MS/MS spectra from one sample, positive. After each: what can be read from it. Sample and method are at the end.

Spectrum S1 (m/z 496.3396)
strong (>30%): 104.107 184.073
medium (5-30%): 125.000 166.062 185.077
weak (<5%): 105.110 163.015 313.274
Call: Level 3: LPC 16:0 | C24H50NO7P | [M+H]+. Retention time: 2063 s.
Fragment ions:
104.107: C5H14NO+
125.000: C2H6O4P+
166.062: C5H13NO3P+
184.073: C5H15NO4P+

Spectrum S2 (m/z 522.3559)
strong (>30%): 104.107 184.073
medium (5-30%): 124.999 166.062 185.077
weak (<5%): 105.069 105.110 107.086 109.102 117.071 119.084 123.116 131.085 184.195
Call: Lipid: LPC 18:1 (C26H52NO7P, [M+H]+). The chain is known only by its carbons and double bonds. Retention time: 2082 s.
Fragment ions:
104.107: C5H14NO+
124.999: C2H6O4P+
166.062: C5H13NO3P+
184.073: C5H15NO4P+

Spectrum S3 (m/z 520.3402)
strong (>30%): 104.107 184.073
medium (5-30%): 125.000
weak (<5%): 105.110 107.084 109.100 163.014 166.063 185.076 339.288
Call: Level 3: LPC 18:2 | C26H50NO7P | [M+H]+. Retention time: 2057 s.
Fragment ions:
104.107: C5H14NO+
125.000: C2H6O4P+
166.063: C5H13NO3P+
184.073: C5H15NO4P+

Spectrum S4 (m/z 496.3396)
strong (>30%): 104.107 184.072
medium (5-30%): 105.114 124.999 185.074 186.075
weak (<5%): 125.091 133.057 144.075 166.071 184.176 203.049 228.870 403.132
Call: [M+H]+ of LPC 16:0, C24H50NO7P (rule-based lipid annotation). Retention time: 1950 s.
Fragment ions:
104.107: C5H14NO+

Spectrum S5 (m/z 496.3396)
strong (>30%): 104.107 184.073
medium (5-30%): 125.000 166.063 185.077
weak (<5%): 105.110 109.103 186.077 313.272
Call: Fragments are those of a lysophosphatidylcholine. Mass fits LPC 16:0, C24H50NO7P, as [M+H]+. Retention time: 2118 s.
Fragment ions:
104.107: C5H14NO+
125.000: C2H6O4P+
166.063: C5H13NO3P+
184.073: C5H15NO4P+

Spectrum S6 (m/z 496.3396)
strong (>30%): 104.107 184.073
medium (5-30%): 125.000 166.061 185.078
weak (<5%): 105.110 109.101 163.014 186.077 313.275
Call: Lipid: LPC 16:0 (C24H50NO7P, [M+H]+). Retention time: 2090 s.
Fragment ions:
104.107: C5H14NO+
125.000: C2H6O4P+
184.073: C5H15NO4P+

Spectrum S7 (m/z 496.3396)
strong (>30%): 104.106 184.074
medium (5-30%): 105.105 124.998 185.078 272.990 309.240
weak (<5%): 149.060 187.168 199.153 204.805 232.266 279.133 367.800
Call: [M+H]+ of LPC 16:0, C24H50NO7P (rule-based lipid annotation). Retention time: 1702 s.
Fragment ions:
104.106: C5H14NO+
149.060: C9H9O2+
184.074: C5H15NO4P+

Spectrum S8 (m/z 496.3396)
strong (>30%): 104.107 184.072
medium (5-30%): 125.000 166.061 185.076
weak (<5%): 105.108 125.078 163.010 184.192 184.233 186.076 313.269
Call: Fragments are those of a lysophosphatidylcholine. Mass fits LPC 16:0, C24H50NO7P, as [M+H]+. The spectrum gives chain length, not branching or attachment site. Retention time: 2149 s.
Fragment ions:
104.107: C5H14NO+
125.000: C2H6O4P+
184.072: C9H12O4+•
186.076: C8H12NO4+

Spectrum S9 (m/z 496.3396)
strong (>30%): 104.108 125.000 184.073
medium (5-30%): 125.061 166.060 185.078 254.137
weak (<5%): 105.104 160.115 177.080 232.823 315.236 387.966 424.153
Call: [M+H]+ of LPC 16:0, C24H50NO7P (rule-based lipid annotation). Retention time: 1977 s.
Fragment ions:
104.108: C5H14NO+
125.000: C2H6O4P+
184.073: C5H15NO4P+

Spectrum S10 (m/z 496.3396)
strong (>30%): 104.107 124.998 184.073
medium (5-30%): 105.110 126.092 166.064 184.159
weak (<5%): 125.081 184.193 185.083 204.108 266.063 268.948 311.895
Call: lysophosphatidylcholine; LPC 16:0; C24H50NO7P; [M+H]+. Retention time: 1898 s.
Fragment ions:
104.107: C5H14NO+
126.092: C7H12NO+
166.064: C5H13NO3P+
184.073: C5H15NO4P+

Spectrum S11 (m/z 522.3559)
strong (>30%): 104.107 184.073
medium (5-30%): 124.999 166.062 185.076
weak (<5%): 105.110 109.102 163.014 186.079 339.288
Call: Level 3: LPC 18:1 | C26H52NO7P | [M+H]+. Retention time: 2054 s.
Fragment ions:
104.107: C5H14NO+
124.999: C2H6O4P+
184.073: C5H15NO4P+

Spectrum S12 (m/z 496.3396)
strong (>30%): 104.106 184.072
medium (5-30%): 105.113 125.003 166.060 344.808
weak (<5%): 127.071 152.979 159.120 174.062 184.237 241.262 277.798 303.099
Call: Lipid: LPC 16:0 (C24H50NO7P, [M+H]+). The spectrum gives chain length, not branching or attachment site. Retention time: 1788 s.
Fragment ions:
184.072: C9H12O4+•

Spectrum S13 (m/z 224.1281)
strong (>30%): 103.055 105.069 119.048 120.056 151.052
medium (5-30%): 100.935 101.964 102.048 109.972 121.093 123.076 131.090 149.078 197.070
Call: Composition C12H18NO3+; not identified further. Estimated probability 0.92. Retention time: 1184 s.
Fragment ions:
103.055: C8H7+
105.069: C8H9+
119.048: C8H7O+
120.056: C8H8O+•

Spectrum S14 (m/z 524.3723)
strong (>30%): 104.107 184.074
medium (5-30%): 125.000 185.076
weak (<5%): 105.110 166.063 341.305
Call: Lipid: LPC 18:0 (C26H54NO7P, [M+H]+). Retention time: 2189 s.
Fragment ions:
104.107: C5H14NO+
125.000: C2H6O4P+
166.063: C5H13NO3P+
184.074: C5H15NO4P+

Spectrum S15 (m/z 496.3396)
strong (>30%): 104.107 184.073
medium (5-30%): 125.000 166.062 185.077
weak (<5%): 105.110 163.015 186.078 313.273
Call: [M+H]+ of LPC 16:0, C24H50NO7P (rule-based lipid annotation). Retention time: 2004 s.
Fragment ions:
104.107: C5H14NO+
125.000: C2H6O4P+
166.062: C5H13NO3P+
184.073: C5H15NO4P+

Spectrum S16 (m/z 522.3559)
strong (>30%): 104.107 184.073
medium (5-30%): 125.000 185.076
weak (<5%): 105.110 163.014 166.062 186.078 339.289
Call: Fragments are those of a lysophosphatidylcholine. Mass fits LPC 18:1, C26H52NO7P, as [M+H]+. Retention time: 2022 s.
Fragment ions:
104.107: C5H14NO+
125.000: C2H6O4P+
166.062: C5H13NO3P+
184.073: C5H15NO4P+

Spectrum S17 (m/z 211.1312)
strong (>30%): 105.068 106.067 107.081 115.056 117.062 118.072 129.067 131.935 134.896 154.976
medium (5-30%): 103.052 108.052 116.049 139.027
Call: No annotation. Retention time: 1830 s.

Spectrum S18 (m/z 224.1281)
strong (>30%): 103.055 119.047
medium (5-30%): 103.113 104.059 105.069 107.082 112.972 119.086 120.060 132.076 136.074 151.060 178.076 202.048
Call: Composition C12H18NO3+; not identified further. Estimated probability 0.92. Retention time: 1644 s.
Fragment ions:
103.055: C8H7+
105.069: C8H9+
119.086: C9H11+

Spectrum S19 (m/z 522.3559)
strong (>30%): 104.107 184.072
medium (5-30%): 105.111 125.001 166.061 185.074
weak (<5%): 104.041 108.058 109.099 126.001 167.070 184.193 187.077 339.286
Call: Fragments are those of a lysophosphatidylcholine. Mass fits LPC 18:1, C26H52NO7P, as [M+H]+. Retention time: 1995 s.
Fragment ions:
104.107: C5H14NO+
125.001: C2H6O4P+
184.072: C9H12O4+•

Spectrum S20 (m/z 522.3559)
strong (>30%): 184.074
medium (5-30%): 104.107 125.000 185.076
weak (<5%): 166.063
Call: Level 3: LPC 18:1 | C26H52NO7P | [M+H]+. Retention time: 2211 s.
Fragment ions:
104.107: C5H14NO+
125.000: C2H6O4P+
184.074: C5H15NO4P+

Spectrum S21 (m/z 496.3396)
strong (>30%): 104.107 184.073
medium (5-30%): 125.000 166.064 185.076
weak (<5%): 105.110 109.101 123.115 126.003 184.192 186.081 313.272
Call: Fragments are those of a lysophosphatidylcholine. Mass fits LPC 16:0, C24H50NO7P, as [M+H]+. Branching and the place of the chain on the backbone are not determined. Retention time: 2183 s.
Fragment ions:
104.107: C5H14NO+
125.000: C2H6O4P+
184.073: C5H15NO4P+

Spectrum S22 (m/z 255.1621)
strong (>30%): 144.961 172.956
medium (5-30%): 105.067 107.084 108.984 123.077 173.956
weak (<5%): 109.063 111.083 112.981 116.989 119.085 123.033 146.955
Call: Unknown. Retention time: 1848 s.

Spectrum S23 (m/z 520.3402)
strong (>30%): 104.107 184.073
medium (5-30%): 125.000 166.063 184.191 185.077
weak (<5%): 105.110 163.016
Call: [M+H]+ of LPC 18:2, C26H50NO7P (rule-based lipid annotation). The chain is known only by its carbons and double bonds. Retention time: 2162 s.
Fragment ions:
104.107: C5H14NO+
125.000: C2H6O4P+
166.063: C5H13NO3P+
184.073: C5H15NO4P+

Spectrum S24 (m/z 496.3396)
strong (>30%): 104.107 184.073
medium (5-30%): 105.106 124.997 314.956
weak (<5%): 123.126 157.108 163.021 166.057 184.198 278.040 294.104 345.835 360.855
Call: lysophosphatidylcholine; LPC 16:0; C24H50NO7P; [M+H]+. Retention time: 1843 s.
Fragment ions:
104.107: C5H14NO+
184.073: C5H15NO4P+

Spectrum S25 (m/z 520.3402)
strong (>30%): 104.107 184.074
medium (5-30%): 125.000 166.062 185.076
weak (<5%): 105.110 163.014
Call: lysophosphatidylcholine; LPC 18:2; C26H50NO7P; [M+H]+. Double-bond position and branching are not determined. Retention time: 2190 s.
Fragment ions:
104.107: C5H14NO+
125.000: C2H6O4P+
166.062: C5H13NO3P+
184.074: C5H15NO4P+

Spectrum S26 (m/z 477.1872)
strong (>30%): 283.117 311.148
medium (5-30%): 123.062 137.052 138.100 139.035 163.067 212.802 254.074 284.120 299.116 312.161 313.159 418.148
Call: Not annotated. Retention time: 1334 s.

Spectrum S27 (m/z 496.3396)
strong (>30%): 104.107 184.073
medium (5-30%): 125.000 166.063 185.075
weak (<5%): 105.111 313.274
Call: Fragments are those of a lysophosphatidylcholine. Mass fits LPC 16:0, C24H50NO7P, as [M+H]+. The spectrum gives chain length, not branching or attachment site. Retention time: 2036 s.
Fragment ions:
104.107: C5H14NO+
125.000: C2H6O4P+
166.063: C5H13NO3P+
184.073: C5H15NO4P+

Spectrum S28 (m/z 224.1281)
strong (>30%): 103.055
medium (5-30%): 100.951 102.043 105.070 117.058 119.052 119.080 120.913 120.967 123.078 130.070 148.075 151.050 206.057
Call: Composition C12H18NO3+; not identified further. Estimated probability 0.98. Retention time: 1400 s.
Fragment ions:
103.055: C8H7+
105.070: C8H9+
148.075: C9H10NO+ (loss of C3H8O2)

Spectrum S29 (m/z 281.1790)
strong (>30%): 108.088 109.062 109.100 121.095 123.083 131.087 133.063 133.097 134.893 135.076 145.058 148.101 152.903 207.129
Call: No annotation. Retention time: 1710 s.

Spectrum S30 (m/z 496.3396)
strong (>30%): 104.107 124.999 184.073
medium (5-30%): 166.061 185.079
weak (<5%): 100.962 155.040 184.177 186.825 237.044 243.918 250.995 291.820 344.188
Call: [M+H]+ of LPC 16:0, C24H50NO7P (rule-based lipid annotation). Retention time: 1869 s.
Fragment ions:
104.107: C5H14NO+
184.073: C5H15NO4P+

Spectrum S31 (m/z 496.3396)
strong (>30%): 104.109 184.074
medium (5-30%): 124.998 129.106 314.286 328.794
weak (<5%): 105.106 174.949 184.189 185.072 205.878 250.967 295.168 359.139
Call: Lipid: LPC 16:0 (C24H50NO7P, [M+H]+). Retention time: 1646 s.
Fragment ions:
184.074: C5H15NO4P+
314.286: C22H36N+

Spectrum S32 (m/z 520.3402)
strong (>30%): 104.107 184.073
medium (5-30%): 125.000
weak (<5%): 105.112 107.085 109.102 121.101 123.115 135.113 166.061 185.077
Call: Level 3: LPC 18:2 | C26H50NO7P | [M+H]+. Retention time: 2088 s.
Fragment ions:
104.107: C5H14NO+
125.000: C2H6O4P+
184.073: C5H15NO4P+

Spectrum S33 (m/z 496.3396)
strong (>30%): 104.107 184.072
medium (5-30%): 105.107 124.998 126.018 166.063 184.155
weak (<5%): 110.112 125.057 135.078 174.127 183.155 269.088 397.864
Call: [M+H]+ of LPC 16:0, C24H50NO7P (rule-based lipid annotation). Retention time: 1734 s.
Fragment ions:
104.107: C5H14NO+
126.018: C5H4NO3+
166.063: C5H13NO3P+

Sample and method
Listed for the study as a whole: rat, mouse
Instrument: 6530 QTOF/MS
Preparation in this study: Plasma samples from orally dosed animals analysed by LC-MS/MS on an Agilent 6530 QTOF.
Material: plasma
Dataset: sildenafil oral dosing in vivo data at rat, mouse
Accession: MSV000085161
